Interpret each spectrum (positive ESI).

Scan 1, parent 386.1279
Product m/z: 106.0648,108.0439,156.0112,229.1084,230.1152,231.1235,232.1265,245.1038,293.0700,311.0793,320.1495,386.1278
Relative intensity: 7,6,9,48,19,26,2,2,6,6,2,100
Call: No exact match. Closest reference: Sulfapyrazole, Cc1cc(NS(=O)(=O)c2ccc(N)cc2)n(-c2ccccc2)n1 ([M+H]+ 329.1067), shifted by +57.0215 (+C2H3NO). Formula C18H19N5O3S, [M+H]+. The link is tentative. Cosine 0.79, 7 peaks. Observed at 306 s.
Peak assignments: 106.0648: C7H8N+ | 108.0439: C6H6NO+ | 156.0112: C6H6NO2S+ | 229.1084: C12H13N4O+ | 230.1152: C12H14N4O+• | 231.1235: C12H15N4O+ | 293.0700: C12H13N4O3S+ (loss of C6H7N) | 386.1278: precursor

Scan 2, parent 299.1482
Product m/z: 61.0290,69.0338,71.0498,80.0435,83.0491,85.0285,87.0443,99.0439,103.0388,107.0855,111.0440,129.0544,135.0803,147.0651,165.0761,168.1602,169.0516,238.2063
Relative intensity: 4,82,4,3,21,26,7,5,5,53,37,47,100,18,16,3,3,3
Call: Likely formula C15H22O6 ([M+H]+, ion C15H23O6+). Observed at 330 s.
Possible structures for C15H22O6 [M+H]+ (probability): Cc1ccc(C2OCC(O)C(C(O)C(O)CO)O2)cc1C, p=0.14 | Cc1ccc(C2OC(CO)C(O)C(C(O)CO)O2)cc1C, p=0.11 | Cc1ccc(C2OCC(O)C(C(O)C(O)CO)O2)c(C)c1, p=0.05 | something else, p=0.70
Peak assignments: 69.0338: C4H5O+ | 83.0491: C5H7O+ | 85.0285: C4H5O2+ | 87.0443: C4H7O2+ | 99.0439: C5H7O2+ | 103.0388: C4H7O3+ | 107.0855: C8H11+ | 111.0440: C6H7O2+ | 129.0544: C6H9O3+ | 135.0803: C9H11O+ | 147.0651: C6H11O4+ | 165.0761: C6H13O5+

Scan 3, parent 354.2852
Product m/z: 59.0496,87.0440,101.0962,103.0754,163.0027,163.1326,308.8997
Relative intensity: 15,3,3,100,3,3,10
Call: Likely formula C17H36O6 ([M+NH4]+, ion C17H40NO6+). Observed at 335 s.
Possible structures for C17H36O6 [M+NH4]+ (probability): CCCCOCCOCCOCOCCOCCOCCCC, p=0.28 | something else, p=0.72
Peak assignments: 59.0496: C3H7O+ | 103.0754: C5H11O2+

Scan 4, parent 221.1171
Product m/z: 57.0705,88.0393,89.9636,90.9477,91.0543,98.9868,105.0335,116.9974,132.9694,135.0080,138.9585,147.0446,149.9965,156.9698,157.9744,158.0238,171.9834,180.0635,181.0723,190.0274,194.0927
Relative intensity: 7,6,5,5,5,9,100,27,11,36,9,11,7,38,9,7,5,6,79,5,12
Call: Likely formula C13H16O3 ([M+H]+, ion C13H17O3+). Class: Organooxygen compounds. Observed at 357 s.
Peak assignments: 57.0705: C4H9+ | 91.0543: C7H7+ | 105.0335: C7H5O+ | 147.0446: C9H7O2+ (loss of C4H10O) | 194.0927: C11H14O3+•

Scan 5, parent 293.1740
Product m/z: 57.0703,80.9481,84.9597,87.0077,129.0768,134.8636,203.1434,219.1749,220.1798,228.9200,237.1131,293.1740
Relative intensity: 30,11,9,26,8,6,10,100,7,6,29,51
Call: Likely formula C17H24O4 ([M+H]+, ion C17H25O4+). Observed at 359 s.
Possible structures for C17H24O4 [M+H]+ (probability): 3-(3,5-ditert-butyl-4-hydroxyphenyl)-2-oxopropanoic acid, CC(C)(C)c1cc(CC(=O)C(=O)O)cc(C(C)(C)C)c1O, p=0.48 | something else, p=0.52
Peak assignments: 57.0703: C4H9+ | 87.0077: C3H3O3+ | 203.1434: C14H19O+ (loss of C3H6O3) | 219.1749: C15H23O+ (loss of C2H2O3) | 237.1131: C13H17O4+ (loss of C4H8) | 293.1740: precursor

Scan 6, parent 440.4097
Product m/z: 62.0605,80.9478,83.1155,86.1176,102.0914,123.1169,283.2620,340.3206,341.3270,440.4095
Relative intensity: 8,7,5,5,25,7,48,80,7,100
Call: Likely formula C27H53NO3 ([M+H]+, ion C27H54NO3+). Observed at 407 s.
Possible structures for C27H53NO3 [M+H]+ (probability): CCCCCCCCCCCCCCCC(=O)OCCN1C(C)(C)CC(O)CC1(C)C (in silico), p=0.20 | something else, p=0.80
Peak assignments: 62.0605: C2H8NO+ | 102.0914: C5H12NO+ | 123.1169: C9H15+ | 283.2620: C18H35O2+ | 340.3206: C21H42NO2+ | 440.4095: precursor

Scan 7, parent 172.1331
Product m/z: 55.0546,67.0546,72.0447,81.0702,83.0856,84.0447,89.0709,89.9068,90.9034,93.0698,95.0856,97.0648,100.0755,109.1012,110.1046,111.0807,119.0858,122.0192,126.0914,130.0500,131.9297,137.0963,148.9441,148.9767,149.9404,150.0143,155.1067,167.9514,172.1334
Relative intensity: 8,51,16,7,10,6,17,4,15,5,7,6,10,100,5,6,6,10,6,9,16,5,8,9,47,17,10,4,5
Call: Likely formula C9H14O2 ([M+NH4]+, ion C9H18NO2+). Observed at 422 s.
Peak assignments: 55.0546: C4H7+ | 67.0546: C5H7+ | 81.0702: C6H9+ (loss of C3H9NO2) | 83.0856: C6H11+ (loss of C3H7NO2) | 93.0698: C7H9+ (loss of C2H9NO2) | 95.0856: C7H11+ (loss of C2H7NO2) | 97.0648: C6H9O+ (loss of C3H9NO) | 109.1012: C8H13+ (loss of CH5NO2) | 111.0807: C7H11O+ (loss of C2H7NO) | 119.0858: C9H11+ (loss of 2 H2O + NH3) | 137.0963: C9H13O+ (loss of H2O + NH3) | 155.1067: C9H15O2+ (loss of NH3) | 172.1334: precursor

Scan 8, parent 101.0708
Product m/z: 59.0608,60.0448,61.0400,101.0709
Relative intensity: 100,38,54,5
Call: Composition C4H9N2O+; not identified further. Class: Carboxylic acids and derivatives. Observed at 525 s.
Peak assignments: 59.0608: C2H7N2+ (loss of C2H2O) | 60.0448: C2H6NO+ (loss of C2H3N) | 101.0709: precursor

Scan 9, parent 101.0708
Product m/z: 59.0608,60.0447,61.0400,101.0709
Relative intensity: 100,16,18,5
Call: Likely formula C4H8N2O ([M+H]+, ion C4H9N2O+). Observed at 556 s.
Peak assignments: 59.0608: C2H7N2+ (loss of C2H2O) | 60.0447: C2H6NO+ (loss of C2H3N) | 101.0709: precursor

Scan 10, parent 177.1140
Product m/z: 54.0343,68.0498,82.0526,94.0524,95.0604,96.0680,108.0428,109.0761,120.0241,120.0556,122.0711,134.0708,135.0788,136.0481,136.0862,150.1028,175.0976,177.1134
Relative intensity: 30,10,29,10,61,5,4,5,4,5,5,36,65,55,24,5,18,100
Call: Composition C9H13N4+; not identified further. Observed at 608 s.
Peak assignments: 54.0343: C3H4N+ | 68.0498: C4H6N+ | 94.0524: C5H6N2+• | 95.0604: C5H7N2+ (loss of C4H6N2) | 109.0761: C6H9N2+ (loss of C3H4N2) | 120.0556: C6H6N3+ (loss of C3H7N) | 122.0711: C6H8N3+ (loss of C3H5N) | 134.0708: C7H8N3+ (loss of C2H5N) | 135.0788: C7H9N3+• | 136.0862: C7H10N3+ (loss of C2H3N) | 150.1028: C8H12N3+ (loss of HCN) | 177.1134: precursor

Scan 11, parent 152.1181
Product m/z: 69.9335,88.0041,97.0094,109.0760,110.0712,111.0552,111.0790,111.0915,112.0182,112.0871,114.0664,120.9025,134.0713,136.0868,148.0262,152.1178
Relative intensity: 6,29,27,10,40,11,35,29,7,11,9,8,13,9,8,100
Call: Composition C8H14N3+; not identified further. This ion alone may not settle the call. Observed at 683 s.
Peak assignments: 109.0760: C6H9N2+ (loss of C2H5N) | 110.0712: C5H8N3+ (loss of C3H6) | 111.0915: C6H11N2+ (loss of C2H3N) | 112.0871: C5H10N3+ (loss of C3H4) | 136.0868: C7H10N3+ (loss of CH4) | 152.1178: precursor

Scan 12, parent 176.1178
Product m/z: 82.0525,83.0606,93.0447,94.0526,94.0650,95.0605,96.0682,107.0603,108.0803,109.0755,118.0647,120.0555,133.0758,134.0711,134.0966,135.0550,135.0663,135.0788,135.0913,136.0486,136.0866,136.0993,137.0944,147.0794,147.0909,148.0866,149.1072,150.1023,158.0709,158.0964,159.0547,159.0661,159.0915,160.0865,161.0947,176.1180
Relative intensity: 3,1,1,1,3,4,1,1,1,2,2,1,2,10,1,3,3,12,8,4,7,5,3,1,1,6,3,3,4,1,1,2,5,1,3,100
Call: Composition C10H14N3+; not identified further. Observed at 704 s.
Peak assignments: 83.0606: C4H7N2+ (loss of C6H7N) | 93.0447: C5H5N2+ (loss of C5H9N) | 94.0650: C6H8N+ (loss of C4H6N2) | 95.0605: C5H7N2+ (loss of C5H7N) | 107.0603: C6H7N2+ (loss of C4H7N) | 108.0803: C7H10N+ (loss of C3H4N2) | 109.0755: C6H9N2+ (loss of C4H5N) | 118.0647: C8H8N+ (loss of C2H6N2) | 120.0555: C6H6N3+ (loss of C4H8) | 133.0758: C8H9N2+ (loss of C2H5N) | 134.0711: C7H8N3+ (loss of C3H6) | 134.0966: C9H12N+ (loss of CH2N2) | 135.0788: C7H9N3+• | 135.0913: C8H11N2+ (loss of C2H3N) | 136.0866: C7H10N3+ (loss of C3H4) | 136.0993: C8H12N2+• | 137.0944: C7H11N3+• | 147.0909: C9H11N2+ (loss of CH3N) | 148.0866: C8H10N3+ (loss of C2H4) | 149.1072: C9H13N2+ (loss of HCN) | 150.1023: C8H12N3+ (loss of C2H2) | 159.0915: C10H11N2+ (loss of NH3) | 160.0865: C9H10N3+ (loss of CH4) | 161.0947: C9H11N3+• | 176.1180: precursor

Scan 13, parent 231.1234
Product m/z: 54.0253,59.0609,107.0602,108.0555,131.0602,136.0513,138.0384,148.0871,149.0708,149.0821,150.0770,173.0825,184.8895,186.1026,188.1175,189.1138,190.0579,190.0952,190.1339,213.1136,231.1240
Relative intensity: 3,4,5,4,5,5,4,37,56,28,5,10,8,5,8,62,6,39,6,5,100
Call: Composition C12H15N4O+; not identified further. Observed at 704 s.
Peak assignments: 59.0609: C2H7N2+ | 107.0602: C6H7N2+ | 108.0555: C5H6N3+ | 131.0602: C8H7N2+ | 136.0513: C6H6N3O+ (loss of C6H9N) | 148.0871: C8H10N3+ (loss of C4H5NO) | 149.0708: C8H9N2O+ (loss of C4H6N2) | 149.0821: C7H9N4+ (loss of C5H6O) | 173.0825: C9H9N4+ (loss of C3H6O) | 186.1026: C11H12N3+ (loss of CH3NO) | 188.1175: C11H14N3+ (loss of HNCO) | 189.1138: C10H13N4+ (loss of C2H2O) | 213.1136: C12H13N4+ (loss of H2O) | 231.1240: precursor

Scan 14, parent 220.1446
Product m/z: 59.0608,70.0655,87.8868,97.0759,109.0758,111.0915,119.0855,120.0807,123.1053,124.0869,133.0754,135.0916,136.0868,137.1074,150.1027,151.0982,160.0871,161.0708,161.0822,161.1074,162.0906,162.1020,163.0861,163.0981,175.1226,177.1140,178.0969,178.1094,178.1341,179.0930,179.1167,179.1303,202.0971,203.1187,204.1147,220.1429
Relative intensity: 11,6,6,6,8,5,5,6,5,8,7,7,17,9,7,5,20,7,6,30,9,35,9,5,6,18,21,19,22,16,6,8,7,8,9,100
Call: Likely formula C12H17N3O ([M+H]+, ion C12H18N3O+). Observed at 704 s.
Peak assignments: 59.0608: C2H7N2+ | 70.0655: C4H8N+ | 97.0759: C5H9N2+ | 109.0758: C6H9N2+ | 111.0915: C6H11N2+ | 119.0855: C9H11+ | 120.0807: C8H10N+ | 124.0869: C6H10N3+ (loss of C6H8O) | 133.0754: C8H9N2+ (loss of C4H9NO) | 135.0916: C8H11N2+ (loss of C4H7NO) | 136.0868: C7H10N3+ (loss of C5H8O) | 137.1074: C8H13N2+ (loss of C4H5NO) | 150.1027: C8H12N3+ (loss of C4H6O) | 151.0982: C9H13NO+• | 160.0871: C9H10N3+ (loss of C3H8O) | 161.0708: C9H9N2O+ (loss of C3H9N) | 161.1074: C10H13N2+ (loss of C2H5NO) | 162.0906: C10H12NO+ (loss of C2H6N2) | 162.1020: C9H12N3+ (loss of C3H6O) | 163.0861: C9H11N2O+ (loss of C3H7N) | 163.0981: C10H13NO+• | 175.1226: C11H15N2+ (loss of CH3NO) | 178.0969: C9H12N3O+ (loss of C3H6) | 178.1094: C10H14N2O+• | 178.1341: C10H16N3+ (loss of C2H2O) | 179.1303: C11H17NO+• | 203.1187: C12H15N2O+ (loss of NH3) | 220.1429: precursor

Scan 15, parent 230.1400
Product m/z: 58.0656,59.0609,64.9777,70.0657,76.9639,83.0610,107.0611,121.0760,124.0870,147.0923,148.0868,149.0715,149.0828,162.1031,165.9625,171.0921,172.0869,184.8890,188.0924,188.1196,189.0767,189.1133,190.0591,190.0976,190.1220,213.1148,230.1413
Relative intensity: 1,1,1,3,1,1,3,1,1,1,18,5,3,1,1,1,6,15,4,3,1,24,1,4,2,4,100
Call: Composition C12H16N5+; not identified further. Observed at 706 s.
Peak assignments: 59.0609: C2H7N2+ | 70.0657: C4H8N+ | 107.0611: C6H7N2+ | 121.0760: C7H9N2+ | 124.0870: C6H10N3+ | 147.0923: C9H11N2+ (loss of C3H5N3) | 148.0868: C8H10N3+ (loss of C4H6N2) | 149.0828: C7H9N4+ (loss of C5H7N) | 162.1031: C9H12N3+ (loss of C3H4N2) | 171.0921: C11H11N2+ (loss of CH5N3) | 172.0869: C10H10N3+ (loss of C2H6N2) | 188.0924: C9H10N5+ (loss of C3H6) | 189.1133: C10H13N4+ (loss of C2H3N) | 230.1413: precursor

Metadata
Instrument: Q Exactive
Run type: blank
Method: C18 RP-UHPLC positive mode, Q Exactive
Study: SEED Grants - - Urine
